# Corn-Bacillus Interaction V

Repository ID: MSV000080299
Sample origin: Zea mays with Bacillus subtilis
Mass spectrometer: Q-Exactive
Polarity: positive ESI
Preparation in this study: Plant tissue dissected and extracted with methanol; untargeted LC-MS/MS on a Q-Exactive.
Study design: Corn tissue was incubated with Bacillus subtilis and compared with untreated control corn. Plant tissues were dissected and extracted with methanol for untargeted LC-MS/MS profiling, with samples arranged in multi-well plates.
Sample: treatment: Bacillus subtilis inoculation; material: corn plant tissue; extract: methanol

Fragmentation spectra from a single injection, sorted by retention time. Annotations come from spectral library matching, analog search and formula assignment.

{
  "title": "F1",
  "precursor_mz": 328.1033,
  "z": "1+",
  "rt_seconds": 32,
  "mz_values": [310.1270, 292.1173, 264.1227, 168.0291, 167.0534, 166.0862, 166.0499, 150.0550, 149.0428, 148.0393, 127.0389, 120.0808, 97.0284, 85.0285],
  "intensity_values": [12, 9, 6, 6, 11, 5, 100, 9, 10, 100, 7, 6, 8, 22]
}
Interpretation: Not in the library, but it fragments like 3-[4-[(2S,3R,4S,5S,6R)-3,4,5-trihydroxy-6-(hydroxymethyl)oxan-2-yl]oxyphenyl]prop-2-enoic acid (O=C(O)C=Cc1ccc(OC2OC(CO)C(O)C(O)C2O)cc1) offset by +0.9952 = +N -CH. (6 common, 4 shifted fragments) So [M+H]+ of C14H17NO8. The link is tentative.
Assigned peaks: 166.0499: C8H8NO3+; 148.0393: C8H6NO2+; 127.0389: C6H7O3+; 97.0284: C5H5O2+; 85.0285: C4H5O2+

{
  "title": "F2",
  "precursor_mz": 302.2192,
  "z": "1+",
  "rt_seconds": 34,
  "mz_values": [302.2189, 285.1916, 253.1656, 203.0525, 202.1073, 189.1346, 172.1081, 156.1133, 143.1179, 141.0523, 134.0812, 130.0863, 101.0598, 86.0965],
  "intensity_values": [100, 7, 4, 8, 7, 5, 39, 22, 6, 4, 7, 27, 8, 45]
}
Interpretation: C13H28N5O3+; most likely C13H27N5O3 as [M+H]+. No structure assigned. Likely class: Carboxylic acids and derivatives. Confidence 0.97.
Assigned peaks: 302.2189: C13H28N5O3+ precursor; 285.1916: C13H25N4O3+ (NH3 lost); 253.1656: C12H21N4O2+ (CH7NO lost); 189.1346: C7H17N4O2+; 172.1081: C7H14N3O2+; 156.1133: C7H14N3O+; 143.1179: C7H15N2O+; 134.0812: C5H12NO3+; 130.0863: C6H12NO2+; 101.0598: C5H9O2+; 86.0965: C5H12N+

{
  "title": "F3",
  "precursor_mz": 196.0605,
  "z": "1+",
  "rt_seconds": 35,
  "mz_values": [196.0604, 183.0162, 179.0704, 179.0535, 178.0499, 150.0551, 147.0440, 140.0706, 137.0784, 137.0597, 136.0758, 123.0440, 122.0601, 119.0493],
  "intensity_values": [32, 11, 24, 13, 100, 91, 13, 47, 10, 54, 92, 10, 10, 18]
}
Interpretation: C9H10NO4+; most likely C9H9NO4 as [M+H]+. No structure assigned. Confidence 0.96.
Ranked candidates for C9H9NO4 [M+H]+: 2-Hydroxy-7-methoxy-2H-1,4-benzoxazin-3(4H)-one, COc1ccc2c(c1)OC(O)C(=O)N2 0.26; not listed 0.74
Assigned peaks: 196.0604: C9H10NO4+ precursor; 178.0499: C9H8NO3+ (H2O lost); 150.0551: C8H8NO2+ (CH2O2 lost); 140.0706: C7H10NO2+ (C2O2 lost); 137.0597: C8H9O2+ (CHNO2 lost); 123.0440: C7H7O2+ (C2H3NO2 lost); 122.0601: C7H8NO+ (C2H2O3 lost); 119.0493: C8H7O+ (CH3NO3 lost)

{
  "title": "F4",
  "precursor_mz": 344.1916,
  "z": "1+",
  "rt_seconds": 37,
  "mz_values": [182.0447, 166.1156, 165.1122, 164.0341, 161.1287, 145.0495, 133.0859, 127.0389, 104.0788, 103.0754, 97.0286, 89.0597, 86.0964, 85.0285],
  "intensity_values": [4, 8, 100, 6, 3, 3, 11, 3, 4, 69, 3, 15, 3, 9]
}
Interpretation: C13H30NO9+; most likely C13H26O9 as [M+NH4]+. No structure assigned. Likely class: Organooxygen compounds. Confidence 0.99.
Ranked candidates for C13H26O9 [M+NH4]+: COCCOCCOCCOC1OC(CO)C(O)C(O)C1O (in silico) 0.20; not listed 0.80
Assigned peaks: 182.0447: C8H8NO4+; 165.1122: C7H17O4+; 164.0341: C8H6NO3+; 133.0859: C6H13O3+; 103.0754: C5H11O2+; 89.0597: C4H9O2+; 85.0285: C4H5O2+

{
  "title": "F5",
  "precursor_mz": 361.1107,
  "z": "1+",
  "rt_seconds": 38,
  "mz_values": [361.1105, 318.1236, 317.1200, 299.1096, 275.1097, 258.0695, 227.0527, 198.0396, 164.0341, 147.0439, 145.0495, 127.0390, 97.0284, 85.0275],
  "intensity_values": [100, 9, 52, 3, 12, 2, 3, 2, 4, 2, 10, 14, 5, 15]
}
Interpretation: C13H22NaO10+; most likely C13H22O10 as [M+Na]+. No structure assigned. Confidence 0.93.
Assigned peaks: 361.1105: C13H22NaO10+ precursor; 317.1200: C12H22NaO8+ (CO2 lost); 299.1096: C12H20NaO7+ (CH2O3 lost); 275.1097: C10H20NaO7+ (C3H2O3 lost); 227.0527: C8H12NaO6+; 145.0495: C6H9O4+; 127.0390: C6H7O3+; 97.0284: C5H5O2+; 85.0275: C4H5O2+

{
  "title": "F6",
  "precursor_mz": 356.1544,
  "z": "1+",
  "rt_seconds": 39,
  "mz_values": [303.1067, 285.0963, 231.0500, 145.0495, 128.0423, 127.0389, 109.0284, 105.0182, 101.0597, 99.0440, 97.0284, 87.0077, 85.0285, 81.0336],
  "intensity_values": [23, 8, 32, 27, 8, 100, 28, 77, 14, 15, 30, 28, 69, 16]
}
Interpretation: C13H26NO10+; most likely C13H22O10 as [M+NH4]+. No structure assigned. Confidence 0.99.
Assigned peaks: 303.1067: C13H19O8+ (2 H2O + NH3 lost); 285.0963: C13H17O7+ (H9NO3 lost); 145.0495: C6H9O4+; 127.0389: C6H7O3+; 109.0284: C6H5O2+; 105.0182: C3H5O4+; 101.0597: C5H9O2+; 99.0440: C5H7O2+; 97.0284: C5H5O2+; 87.0077: C3H3O3+; 85.0285: C4H5O2+; 81.0336: C5H5O+

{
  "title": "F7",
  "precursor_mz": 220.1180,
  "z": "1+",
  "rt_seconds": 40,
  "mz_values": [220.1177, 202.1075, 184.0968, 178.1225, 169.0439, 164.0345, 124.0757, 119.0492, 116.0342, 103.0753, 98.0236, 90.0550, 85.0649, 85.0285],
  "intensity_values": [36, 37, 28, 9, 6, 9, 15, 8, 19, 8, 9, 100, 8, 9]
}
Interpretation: Tentative: pantothenic acid (C9H17NO5, [M+H]+), CC(C)(CO)C(O)C(=O)NCCC(=O)O, or a close isomer. Class: Organic oxygen compounds / Organooxygen compounds.
Assigned peaks: 220.1177: C9H18NO5+ precursor; 202.1075: C9H16NO4+ (H2O lost); 184.0968: C9H14NO3+ (2 H2O lost); 124.0757: C7H10NO+ (C2H8O4 lost); 116.0342: C4H6NO3+; 103.0753: C5H11O2+; 98.0236: C4H4NO2+; 90.0550: C3H8NO2+; 85.0649: C5H9O+

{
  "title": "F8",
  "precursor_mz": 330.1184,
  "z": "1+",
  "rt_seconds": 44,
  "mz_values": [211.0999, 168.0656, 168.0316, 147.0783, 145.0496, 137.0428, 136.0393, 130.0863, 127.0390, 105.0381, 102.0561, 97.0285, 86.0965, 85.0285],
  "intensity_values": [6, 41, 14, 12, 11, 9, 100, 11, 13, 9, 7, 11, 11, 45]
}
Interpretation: C14H20NO8+; most likely C14H19NO8 as [M+H]+. No structure assigned. Confidence 0.99.
Ranked candidates for C14H19NO8 [M+H]+: COC(=O)c1cccc(OC2OC(CO)C(O)C(O)C2O)c1N (in silico) 0.07; COC(=O)c1cc(N)ccc1OC1OC(CO)C(O)C(O)C1O 0.05; not listed 0.88
Assigned peaks: 168.0656: C8H10NO3+; 145.0496: C6H9O4+; 136.0393: C7H6NO2+; 130.0863: C6H12NO2+; 127.0390: C6H7O3+; 97.0285: C5H5O2+; 86.0965: C5H12N+; 85.0285: C4H5O2+

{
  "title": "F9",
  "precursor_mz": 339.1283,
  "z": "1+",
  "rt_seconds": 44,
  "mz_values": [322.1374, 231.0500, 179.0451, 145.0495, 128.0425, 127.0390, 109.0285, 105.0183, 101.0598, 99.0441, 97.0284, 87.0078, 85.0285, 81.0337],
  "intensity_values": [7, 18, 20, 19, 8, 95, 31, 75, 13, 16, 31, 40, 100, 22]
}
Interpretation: C13H23O10+; most likely C13H22O10 as [M+H]+. No structure assigned. Confidence 0.99.
Assigned peaks: 145.0495: C6H9O4+; 127.0390: C6H7O3+; 109.0285: C6H5O2+; 105.0183: C3H5O4+; 101.0598: C5H9O2+; 99.0441: C5H7O2+; 97.0284: C5H5O2+; 87.0078: C3H3O3+; 85.0285: C4H5O2+; 81.0337: C5H5O+

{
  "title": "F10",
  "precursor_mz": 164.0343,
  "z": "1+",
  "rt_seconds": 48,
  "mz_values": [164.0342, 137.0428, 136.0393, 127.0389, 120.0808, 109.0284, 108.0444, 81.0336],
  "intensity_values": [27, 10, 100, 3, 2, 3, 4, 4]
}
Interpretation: Composition C8H6NO3+; not identified further. Confidence 0.99.
Ranked candidates for C8H5NO3 [M+H]+: 6-hydroxy-1,3-benzoxazole-2-carbaldehyde, O=Cc1nc2ccc(O)cc2o1 0.24; 5-hydroxy-1,3-benzoxazole-2-carbaldehyde, O=Cc1nc2cc(O)ccc2o1 0.12; not listed 0.64
Assigned peaks: 164.0342: C8H6NO3+ precursor; 136.0393: C7H6NO2+ (CO lost)

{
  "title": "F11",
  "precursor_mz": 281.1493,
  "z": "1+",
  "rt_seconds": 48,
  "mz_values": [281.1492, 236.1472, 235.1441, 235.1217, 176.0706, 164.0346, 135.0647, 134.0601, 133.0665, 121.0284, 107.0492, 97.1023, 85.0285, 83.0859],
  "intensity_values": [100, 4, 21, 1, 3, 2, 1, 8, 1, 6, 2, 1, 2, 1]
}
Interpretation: Ion formula probably C14H21N2O4+. Likely class: Carboxylic acids and derivatives. Confidence 0.90.
Ranked candidates for C14H20N2O4 [M+H]+: CCC(C)C(N=Cc1c(CO)cnc(C)c1O)C(=O)O 0.17; Val-Tyr, CC(C)C(N)C(=O)NC(Cc1ccc(O)cc1)C(=O)O 0.03; not listed 0.80
Assigned peaks: 281.1492: C14H21N2O4+ precursor; 235.1441: C13H19N2O2+ (CH2O2 lost); 176.0706: C10H10NO2+; 164.0346: C8H6NO3+; 134.0601: C8H8NO+; 121.0284: C7H5O2+; 107.0492: C7H7O+; 85.0285: C4H5O2+; 83.0859: C6H11+

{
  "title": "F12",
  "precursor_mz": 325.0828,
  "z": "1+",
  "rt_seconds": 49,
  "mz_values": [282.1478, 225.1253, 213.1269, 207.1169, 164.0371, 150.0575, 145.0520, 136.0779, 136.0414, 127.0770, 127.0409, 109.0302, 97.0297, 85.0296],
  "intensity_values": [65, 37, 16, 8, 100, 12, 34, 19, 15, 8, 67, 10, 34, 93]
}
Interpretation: No annotation.
